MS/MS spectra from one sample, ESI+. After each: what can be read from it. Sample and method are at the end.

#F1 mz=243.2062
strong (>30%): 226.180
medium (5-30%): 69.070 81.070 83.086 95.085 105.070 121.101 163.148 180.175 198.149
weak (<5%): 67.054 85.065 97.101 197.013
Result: C13H27N2O2+; most likely C13H26N2O2 as [M+H]+. No structure assigned. Eluted at 3.0 min.
Fragment ions: 67.054 C5H7+ | 69.070 C5H9+ | 81.070 C6H9+ | 83.086 C6H11+ | 85.065 C5H9O+ | 95.085 C7H11+ | 97.101 C7H13+ | 105.070 C8H9+ | 121.101 C9H13+ | 163.148 C12H19+ | 180.175 C12H22N+ | 198.149 C11H20NO2+ | 226.180 C13H24NO2+
Chance of each structure for C13H26N2O2 [M+H]+: 0.39 tridecanediamide, NC(=O)CCCCCCCCCCCC(N)=O | 0.61 something else

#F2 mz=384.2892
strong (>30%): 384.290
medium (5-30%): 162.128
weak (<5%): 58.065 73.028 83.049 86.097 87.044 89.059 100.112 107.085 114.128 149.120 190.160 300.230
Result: Ion formula probably C25H38NO2+. Eluted at 3.0 min.
Fragment ions: 58.065 C3H8N+ | 73.028 C3H5O2+ | 83.049 C5H7O+ | 86.097 C5H12N+ | 87.044 C4H7O2+ | 100.112 C6H14N+ | 107.085 C8H11+ | 114.128 C7H16N+ | 162.128 C11H16N+ | 190.160 C13H20N+ | 384.290 C25H38NO2+ (precursor)

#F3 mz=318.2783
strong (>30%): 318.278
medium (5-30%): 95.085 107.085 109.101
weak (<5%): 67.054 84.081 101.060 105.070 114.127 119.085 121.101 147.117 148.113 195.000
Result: The ion is C21H36NO+. Eluted at 3.0 min.
Fragment ions: 67.054 C5H7+ | 84.081 C5H10N+ | 95.085 C7H11+ | 105.070 C8H9+ | 107.085 C8H11+ | 109.101 C8H13+ | 114.127 C7H16N+ | 119.085 C9H11+ | 121.101 C9H13+ | 147.117 C11H15+ | 148.113 C10H14N+ | 318.278 C21H36NO+ (precursor)

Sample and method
Source given for the study: environmental samples
MS platform: Q Exactive
Preparation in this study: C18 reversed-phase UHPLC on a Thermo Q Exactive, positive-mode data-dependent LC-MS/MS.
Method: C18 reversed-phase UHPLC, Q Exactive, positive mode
Title: EMP 500 Metabolomics
